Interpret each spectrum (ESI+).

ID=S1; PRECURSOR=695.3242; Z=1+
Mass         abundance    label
185.165      0.029
201.123      0.176        C9H17N2O3+
203.066      0.094        C7H11N2O5+
213.160      0.030
229.119      0.065        C10H17N2O4+
265.155      0.059        C14H21N2O3+
300.082      0.046        C11H14N3O7+
318.093      1.000        C11H16N3O8+
319.097      0.069
328.186      0.024
367.162      0.026
372.141      0.041        C15H22N3O8+
385.172      0.074        C16H25N4O7+
403.183      0.264        C16H27N4O8+
404.185      0.024
413.166      0.032
417.162      0.091        C16H25N4O9+
431.177      0.206        C17H27N4O9+
432.180      0.022
502.251      0.035
Assignment: C31H47N6O12+; most likely C31H46N6O12 as [M+H]+. No structure assigned. (p = 0.98). tR 3.3 min.

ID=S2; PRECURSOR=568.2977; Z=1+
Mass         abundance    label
122.060      1.000        C7H8NO+
123.063      0.036
132.102      0.077        C6H14NO2+
157.097      0.068        C7H13N2O2+
161.092      0.050        C6H13N2O3+
188.103      0.112        C7H14N3O3+
189.087      0.095        C7H13N2O4+
204.102      0.131        C12H14NO2+
206.113      0.048        C7H16N3O4+
221.129      0.032
231.170      0.100        C11H23N2O3+
232.097      0.061        C13H14NO3+
237.087      0.032
269.150      0.221        C13H21N2O4+
289.191      0.045        C17H25N2O2+
292.129      0.149        C14H18N3O4+
310.140      0.086        C14H20N3O5+
317.186      0.312        C18H25N2O3+
318.189      0.035
320.124      0.376        C15H18N3O5+
321.128      0.034
336.155      0.029
338.135      0.226        C15H20N3O6+
345.181      0.118        C19H25N2O4+
363.192      0.334        C19H27N2O5+
364.195      0.041
409.208      0.060        C19H29N4O6+
437.203      0.045        C20H29N4O7+
Assignment: C26H42N5O9+; most likely C26H41N5O9 as [M+H]+. No structure assigned. Class: Carboxylic acids and derivatives. (p = 0.97). tR 3.3 min.

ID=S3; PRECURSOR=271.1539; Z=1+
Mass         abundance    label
123.080      0.035
123.117      0.043        C9H15+
137.060      0.036
137.096      0.039
151.075      0.036
151.112      0.102        C10H15O+
153.055      0.044        C8H9O3+
155.070      0.962        C8H11O3+
156.074      0.039
161.133      0.059        C12H17+
165.091      0.037
167.070      0.281        C9H11O3+
179.070      0.063
179.107      0.066        C11H15O2+
183.065      0.595        C9H11O4+
189.127      0.089        C13H17O+
193.086      0.047        C11H13O3+
193.122      0.033
195.101      0.040
197.117      0.036
207.138      0.045        C13H19O2+
209.117      0.092        C12H17O3+
217.122      0.054        C14H17O2+
235.133      1.000        C14H19O3+
236.136      0.078
253.143      0.445        C14H21O4+
254.147      0.044
271.156      0.039        C14H23O5+ (precursor)
Assignment: The ion is C14H23O5+. Class: Pyrans. (p = 1.00). tR 3.3 min.

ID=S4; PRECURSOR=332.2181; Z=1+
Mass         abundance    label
111.117      0.042        C8H15+
113.071      0.126        C5H9N2O+
114.055      0.112        C5H8NO2+
115.087      0.229        C5H11N2O+
121.101      0.062        C9H13+
139.112      0.247        C9H15O+
156.138      0.030        C9H18NO+
159.076      1.000        C6H11N2O3+
160.080      0.033
253.191      0.073        C14H25N2O2+
269.186      0.038        C14H25N2O3+
271.201      0.051        C14H27N2O3+
279.170      0.022        C15H23N2O3+
297.181      0.715        C15H25N2O4+
298.184      0.065
315.191      0.490        C15H27N2O5+
316.195      0.050
Assignment: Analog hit: 3-hydroxydecenoyl citrulline | CCCCCCCC(O)CC(=O)NC(CCCNC(N)=O)C(=O)O | [M+H]+ | delta -14.0157 | -CH2. Formula C15H29N3O5, [M+H]+. Probably one CH2 fewer (demethylated form or lower homolog); the site is not known. The link is tentative. tR 3.3 min.

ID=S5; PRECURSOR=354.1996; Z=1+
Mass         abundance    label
137.069      0.020        C5H10N2NaO+
152.080      0.123        C5H11N3NaO+
197.115      0.018        C9H18NaO3+
198.085      0.043        C6H13N3NaO3+
240.095      0.012        C8H15N3NaO4+
291.134      0.032
293.184      0.013        C14H26N2NaO3+
311.194      0.050        C14H28N2NaO4+
336.190      0.018        C15H27N3NaO4+
337.173      0.547        C15H26N2NaO5+
338.177      0.052
354.200      1.000        C15H29N3NaO5+ (precursor)
Assignment: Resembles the [M+Na]+ spectrum of 3-hydroxylauroyl citrulline (CCCCCCCCCC(O)CC(=O)NC(CCCNC(N)=O)C(=O)O, m/z 396.2469); the precursor differs by -C3H6. Likely C15H29N3O5, observed as [M+Na]+. Probably C3H6 fewer (shorter chain); the site is not known. Treat the relationship as a lead only. tR 3.3 min.

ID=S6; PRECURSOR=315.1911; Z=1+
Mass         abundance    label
111.117      0.083        C8H15+
113.071      0.234        C5H9N2O+
114.055      0.177        C5H8NO2+
115.087      0.196        C5H11N2O+
116.071      0.043        C5H10NO2+
121.101      0.139        C9H13+
139.112      0.284        C9H15O+
141.066      0.021
156.138      0.024
159.076      1.000        C6H11N2O3+
160.080      0.046
181.050      0.020
235.133      0.034
253.143      0.040        C14H21O4+
271.154      0.021
283.144      0.061
297.181      0.120        C15H25N2O4+
Assignment: Best ion formula, uncertain: C15H27N2O5+. (p = 0.75). tR 3.3 min.

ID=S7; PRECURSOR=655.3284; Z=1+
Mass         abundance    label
106.063      0.016        C5H9NNa+
122.060      0.158        C7H8NO+
171.076      0.015        C7H11N2O3+
189.087      0.013
209.092      0.020        C10H13N2O3+
223.105      0.024        C9H16N2NaO3+
231.170      0.021        C11H23N2O3+
237.087      0.026
255.095      0.042        C9H16N2NaO5+
258.108      0.028        C10H16N3O5+
269.149      0.020
317.186      0.027        C18H25N2O3+
319.129      0.020
323.205      0.053        C14H28N4NaO3+
336.155      0.026        C16H22N3O5+
345.181      0.013
355.195      0.062        C14H28N4NaO5+
363.191      0.049        C19H27N2O5+
379.161      0.018
407.156      0.035        C17H27O11+
423.221      0.084
437.201      0.013
455.211      0.155
456.215      0.018
506.225      0.016
555.311      0.360        C23H44N6NaO8+
556.314      0.050
655.327      1.000        C27H48N6NaO11+ (precursor)
Assignment: C27H48N6NaO11+; most likely C27H48N6O11 as [M+Na]+. No structure assigned. Class: Fatty Acyls. (p = 0.93). tR 3.4 min.

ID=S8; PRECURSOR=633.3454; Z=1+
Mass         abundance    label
100.039      0.032
201.123      0.192        C9H17N2O3+
215.103      1.000        C9H15N2O4+
216.106      0.047
219.134      0.144        C9H19N2O4+
283.129      0.021
301.139      0.044        C13H21N2O6+
415.219      0.024
419.250      0.128        C18H35N4O7+
Assignment: C27H49N6O11+; most likely C27H48N6O11 as [M+H]+. No structure assigned. Class: Fatty Acyls. (p = 0.97). tR 3.4 min.
Candidates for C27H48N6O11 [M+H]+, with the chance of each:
  O=C(O)CCC(=O)NCCCCCN(O)C(=O)CCC(=O)NCCCCCN(O)C(=O)CCC(=O)NCCCCC[N+](=O)[O-] (in silico) (14%)
  CC(=O)N(O)CCCNC(=O)CCC(=O)N(O)CCCCCNC(=O)CCC(=O)N(O)CCCCCNC(=O)CCC(=O)O (in silico) (3%)
  none of these (83%)

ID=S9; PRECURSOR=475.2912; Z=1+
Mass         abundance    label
116.071      0.541        C5H10NO2+
120.081      0.417        C8H10N+
121.084      0.022
185.165      0.440        C10H21N2O+
186.168      0.025
201.123      0.072        C9H17N2O3+
213.160      0.887        C11H21N2O2+
214.163      0.055
247.144      0.026
263.139      1.000        C14H19N2O3+
264.143      0.087
280.191      0.056        C16H26NO3+
281.194      0.034
315.207      0.094        C19H27N2O2+
360.228      0.051        C20H30N3O3+
Assignment: C25H39N4O5+; most likely C25H38N4O5 as [M+H]+. No structure assigned. Class: Polypeptides. (p = 0.98). tR 3.4 min.
Candidates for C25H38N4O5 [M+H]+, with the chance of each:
  CC(C)CC(N)C(=O)NC(C(=O)NC(Cc1ccccc1)C(=O)N1CCCC1C(=O)O)C(C)C (in silico) (6%)
  CCC(C)C(N)C(=O)NC(C(=O)NC(Cc1ccccc1)C(=O)N1CCCC1C(=O)O)C(C)C (in silico) (4%)
  none of these (90%)

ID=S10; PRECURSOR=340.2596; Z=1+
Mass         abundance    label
100.087      0.014        C4H10N3+
101.095      0.035
109.101      0.011        C8H13+
114.103      0.039        C5H12N3+
115.110      0.010
128.118      0.011        C6H14N3+
142.134      0.009        C7H16N3+
157.158      0.019
170.129      0.024        C8H16N3O+
172.144      0.010        C8H18N3O+
178.146      0.030        C11H18N2+•
199.204      0.017
210.197      0.021        C12H24N3+
214.191      0.016        C11H24N3O+
217.159      0.018        C15H21O+
226.191      0.146        C12H24N3O+
227.199      0.072
234.185      0.013        C15H24NO+
252.196      0.123        C15H26NO2+
259.108      0.021
270.206      0.026        C15H28NO3+
273.197      0.010        C17H25N2O+
277.118      0.014
278.259      0.015        C17H32N3+
291.207      0.148        C17H27N2O2+
292.210      0.012
322.249      0.027        C18H32N3O2+
340.260      1.000        C18H34N3O3+ (precursor)
Assignment: C18H34N3O3+; most likely C18H33N3O3 as [M+H]+. No structure assigned. (p = 0.84). tR 3.4 min.

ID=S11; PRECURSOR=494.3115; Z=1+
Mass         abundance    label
107.086      0.174        C8H11+
111.080      0.074        C7H11O+
119.086      0.043        C9H11+
130.065      0.074        C9H8N+
133.101      0.053        C10H13+
143.118      0.025
161.096      0.038
161.133      0.130        C12H17+
162.092      0.070        C10H12NO+
176.107      0.666        C11H14NO+
177.110      0.044
188.107      1.000        C12H14NO+
189.110      0.076
189.127      0.179        C13H17O+
190.123      0.054        C12H16NO+
206.118      0.367        C12H16NO2+
207.122      0.030
207.138      0.104        C13H19O2+
208.133      0.178        C12H18NO2+
214.123      0.111        C14H16NO+
216.139      0.172        C14H18NO+
220.133      0.842        C13H18NO2+
221.137      0.067
238.144      0.030
376.229      0.029
394.238      0.151        C25H32NO3+
395.242      0.028
412.248      0.053        C25H34NO4+
Assignment: C27H44NO7+; most likely C27H43NO7 as [M+H]+. No structure assigned. (p = 0.94). tR 3.4 min.

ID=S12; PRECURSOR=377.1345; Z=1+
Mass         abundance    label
120.066      0.049        C4H10NO3+
120.081      0.025
123.080      0.030
159.076      0.049        C6H11N2O3+
169.086      0.046        C9H13O3+
220.067      0.046
255.113      0.198        C15H15N2O2+
262.078      0.026
269.092      0.081        C15H13N2O3+
271.108      0.078        C15H15N2O3+
273.124      0.583        C15H17N2O3+
274.128      0.050
281.092      0.104        C16H13N2O3+
295.108      0.026
297.123      0.048        C17H17N2O3+
297.181      0.043
299.103      0.509        C16H15N2O4+
300.107      0.058
315.134      0.121        C17H19N2O4+
315.192      0.098
317.113      1.000        C16H17N2O5+
318.117      0.104
333.126      0.137
333.145      0.201        C17H21N2O5+
334.148      0.028
341.113      0.135        C18H17N2O5+
359.124      0.358        C18H19N2O6+
377.134      0.157        C18H21N2O7+ (precursor)
Assignment: Level 4: C18H20N2O7 | [M+H]+. tR 3.4 min.

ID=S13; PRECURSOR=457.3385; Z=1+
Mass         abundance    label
116.071      0.024
129.102      0.029
132.102      0.053        C6H14NO2+
185.165      0.212        C10H21N2O+
199.181      1.000        C11H23N2O+
200.184      0.058
213.160      0.257        C11H21N2O2+
227.176      0.898        C12H23N2O2+
228.179      0.060
231.170      0.661        C11H23N2O3+
232.174      0.061
245.186      0.133        C12H25N2O3+
281.223      0.031
326.244      0.086        C17H32N3O3+
Assignment: C23H45N4O5+; most likely C23H44N4O5 as [M+H]+. No structure assigned. (p = 1.00). tR 3.5 min.

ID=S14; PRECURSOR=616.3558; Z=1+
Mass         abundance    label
154.086      0.023
165.102      0.032
166.086      0.679        C9H12NO2+
167.090      0.041
183.113      0.060        C9H15N2O2+
184.097      0.030
201.123      0.439        C9H17N2O3+
202.127      0.025
219.134      0.076        C9H19N2O4+
283.129      0.431        C13H19N2O5+
284.132      0.037
301.139      1.000        C13H21N2O6+
302.143      0.095
401.239      0.212
402.243      0.032
483.245      0.071        C22H35N4O8+
501.256      0.200        C22H37N4O9+
502.259      0.039
Assignment: C28H50N5O10+; most likely C28H49N5O10 as [M+H]+. No structure assigned. (p = 0.77). tR 3.5 min.

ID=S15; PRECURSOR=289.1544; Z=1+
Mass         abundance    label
101.060      0.029
123.080      0.032
127.075      0.028
151.112      0.027
157.076      0.033
162.128      0.056        C11H16N+
169.086      0.083        C9H13O3+
175.087      0.045        C10H11N2O+
181.122      0.030
198.128      0.134        C14H16N+
200.107      0.742        C13H14NO+
201.110      0.058
202.074      0.026
224.165      0.079
225.139      0.113        C15H17N2+
225.168      0.034
226.123      0.172        C15H16NO+
227.127      0.047
237.185      0.027
243.149      1.000        C15H19N2O+
244.133      0.034
244.153      0.103
254.118      0.033
271.144      0.432        C16H19N2O2+
272.128      0.068        C16H18NO3+
272.147      0.048
272.222      0.024
289.155      0.198        C16H21N2O3+ (precursor)
Assignment: C16H21N2O3+; most likely C16H20N2O3 as [M+H]+. No structure assigned. (p = 0.95). tR 3.5 min.
Candidates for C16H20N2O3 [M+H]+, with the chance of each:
  CC(C)=CCc1cc(O)c2c(CC(N)C(=O)O)c[nH]c2c1 (6%)
  C=CC(C)(C)C1(CC(N)C(=O)O)C(=O)Nc2ccccc21 (in silico) (5%)
  none of these (89%)

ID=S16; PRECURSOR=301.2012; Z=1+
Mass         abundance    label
107.086      0.250        C8H11+
109.101      0.175        C8H13+
111.080      0.342        C7H11O+
113.060      0.153        C6H9O2+
121.101      0.247        C9H13+
123.080      0.156        C8H11O+
135.080      0.328        C9H11O+
137.133      0.215        C10H17+
147.117      0.466        C11H15+
151.112      0.394        C10H15O+
153.091      0.156        C9H13O2+
161.133      0.187        C12H17+
163.112      0.250        C11H15O+
165.127      0.546        C11H17O+
177.164      0.165        C13H21+
181.122      0.192        C11H17O2+
183.138      0.739        C11H19O2+
187.148      0.206        C14H19+
189.127      0.305        C13H17O+
191.107      0.195
205.159      0.223        C14H21O+
207.138      0.589        C13H19O2+
223.169      1.000        C14H23O2+
225.149      0.392        C13H21O3+
229.159      0.320        C16H21O+
247.169      0.688        C16H23O2+
265.180      0.971        C16H25O3+
283.190      0.424        C16H27O4+
Assignment: The ion is C16H29O5+. (p = 0.90). tR 3.5 min.

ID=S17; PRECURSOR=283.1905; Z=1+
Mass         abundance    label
107.086      0.500        C8H11+
111.081      0.196        C7H11O+
121.101      0.265        C9H13+
123.081      0.192        C8H11O+
125.096      0.186        C8H13O+
135.081      0.404        C9H11O+
147.117      0.337        C11H15+
151.112      0.565        C10H15O+
153.091      0.363        C9H13O2+
163.112      0.324        C11H15O+
165.128      0.299        C11H17O+
177.164      0.249        C13H21+
181.086      0.226        C10H13O3+
183.102      0.598        C10H15O3+
187.148      0.332        C14H19+
191.107      0.193
201.164      0.165        C15H21+
205.159      0.341        C14H21O+
209.117      0.262        C12H17O3+
219.113      0.222
220.117      0.172
223.133      0.161        C13H19O3+
223.169      1.000        C14H23O2+
225.112      0.331        C12H17O4+
229.159      0.307        C16H21O+
247.169      0.642        C16H23O2+
265.144      0.425
265.180      0.509        C16H25O3+
Assignment: The ion is C16H27O4+. (p = 0.99) Co-elutes with S16, which gives this ion as a fragment: possibly formed in the source. tR 3.5 min.

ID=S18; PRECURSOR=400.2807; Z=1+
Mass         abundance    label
100.087      0.049        C4H10N3+
101.095      0.227
114.103      0.389        C5H12N3+
115.110      0.074
128.118      0.135        C6H14N3+
142.134      0.066        C7H16N3+
156.150      0.032
157.158      0.180
172.144      0.139        C8H18N3O+
186.160      0.082        C9H20N3O+
200.107      0.031
201.123      0.193        C9H17N2O3+
205.086      0.091        C12H13O3+
212.176      1.000        C11H22N3O+
213.179      0.066
226.191      0.045        C12H24N3O+
282.217      0.042        C15H28N3O2+
283.129      0.042
284.233      0.130        C15H30N3O2+
324.265      0.040        C18H34N3O2+
329.175      0.037
338.280      0.042        C19H36N3O2+
366.275      0.065
368.255      0.101        C19H34N3O4+
382.140      0.035
382.270      0.095        C20H36N3O4+
383.273      0.032
400.281      0.474        C20H38N3O5+ (precursor)
Assignment: C20H38N3O5+ fits the precursor and fragments; [M+H]+ of C20H37N3O5. Structure not assigned. tR 3.5 min.

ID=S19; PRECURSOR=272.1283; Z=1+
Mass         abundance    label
112.076      0.082        C6H10NO+
114.091      0.343        C6H12NO+
132.102      0.243
140.071      0.075        C7H10NO2+
142.086      0.127        C7H12NO2+
167.107      0.051        C10H15O2+
182.097      0.059        C13H12N+
184.112      0.312        C13H14N+
186.091      0.070        C12H12NO+
194.096      0.061        C14H12N+
196.112      0.691        C14H14N+
197.121      0.156        C14H15N+•
198.128      0.080        C14H16N+
208.112      0.299        C15H14N+
208.170      0.045
210.128      0.064        C15H16N+
212.107      0.208        C14H14NO+
214.086      0.235        C13H12NO2+
226.123      0.622        C15H16NO+
226.180      0.051
227.126      0.051
232.097      0.100        C13H14NO3+
235.133      0.058
236.107      0.210        C16H14NO+
254.118      0.487        C16H16NO2+
254.175      0.050
255.122      0.067
272.128      1.000        C16H18NO3+ (precursor)
Assignment: C16H18NO3+; most likely C16H17NO3 as [M+H]+. No structure assigned. (p = 0.85). tR 3.5 min.

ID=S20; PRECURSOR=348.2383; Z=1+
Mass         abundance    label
120.066      0.755        C4H10NO3+
131.049      0.024
159.044      0.121        C10H7O2+
159.080      0.024
169.086      0.028
183.081      0.020
187.075      0.046        C12H11O2+
189.074      0.021
201.091      0.065
229.086      0.244
230.089      0.033
235.108      0.020
330.228      1.000        C17H32NO5+
331.231      0.121
Assignment: C17H34NO6+; most likely C17H33NO6 as [M+H]+. No structure assigned. Class: Carboxylic acids and derivatives. (p = 0.88). tR 3.5 min.

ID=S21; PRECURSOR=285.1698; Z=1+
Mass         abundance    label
123.080      0.039
123.117      0.058        C9H15+
141.055      0.045        C7H9O3+
141.091      0.030
151.112      0.112        C10H15O+
167.070      0.044        C9H11O3+
169.086      0.945        C9H13O3+
170.089      0.047
175.148      0.042        C13H19+
179.107      0.060        C11H15O2+
181.086      0.280        C10H13O3+
193.086      0.047
193.122      0.034
197.081      0.582        C10H13O4+
197.117      0.044        C11H17O3+
198.084      0.033
203.143      0.062        C14H19O+
207.102      0.035
207.138      0.030
209.117      0.046        C12H17O3+
221.154      0.050        C14H21O2+
223.133      0.101        C13H19O3+
231.138      0.062        C15H19O2+
249.149      1.000        C15H21O3+
250.152      0.103
267.159      0.427        C15H23O4+
268.162      0.045
285.170      0.040        C15H25O5+ (precursor)
Assignment: The ion is C15H25O5+. (p = 1.00). tR 3.7 min.

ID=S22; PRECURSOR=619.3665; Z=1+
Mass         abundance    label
171.076      0.101        C7H11N2O3+
173.129      0.065        C8H17N2O2+
185.165      0.128        C10H21N2O+
189.087      0.073        C7H13N2O4+
201.123      0.220        C9H17N2O3+
213.160      0.240        C11H21N2O2+
231.170      0.167        C11H23N2O3+
240.098      0.459        C10H14N3O4+
255.170      0.054        C13H23N2O3+
258.109      0.697        C10H16N3O5+
276.119      0.185        C10H18N3O6+
282.181      0.092        C14H24N3O3+
284.161      0.055        C13H22N3O4+
300.192      0.199        C14H26N3O4+
312.156      0.065        C14H22N3O5+
326.171      0.114        C15H24N3O5+
343.198      0.217        C15H27N4O5+
353.182      0.148        C16H25N4O5+
361.208      0.135        C15H29N4O6+
371.193      1.000        C16H27N4O6+
372.196      0.089
389.203      0.310        C16H29N4O7+
425.239      0.135
442.266      0.055
452.251      0.166        C20H38NO10+
460.277      0.097        C20H38N5O7+
470.261      0.168        C21H36N5O7+
488.272      0.135        C21H38N5O8+
Assignment: C27H51N6O10+; most likely C27H50N6O10 as [M+H]+. No structure assigned. (p = 0.99). tR 3.7 min.

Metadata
Organism or sample type: Streptomyces sp.
MS platform: Q Exactive
Preparation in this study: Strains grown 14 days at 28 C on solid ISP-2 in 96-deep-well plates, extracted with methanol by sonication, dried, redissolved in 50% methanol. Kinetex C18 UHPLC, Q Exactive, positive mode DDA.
This injection: extract: methanol; method: C18 reversed phase, positive mode DDA, Q Exactive; material: culture extract; time: 14 days; medium: ISP-2 agar
Data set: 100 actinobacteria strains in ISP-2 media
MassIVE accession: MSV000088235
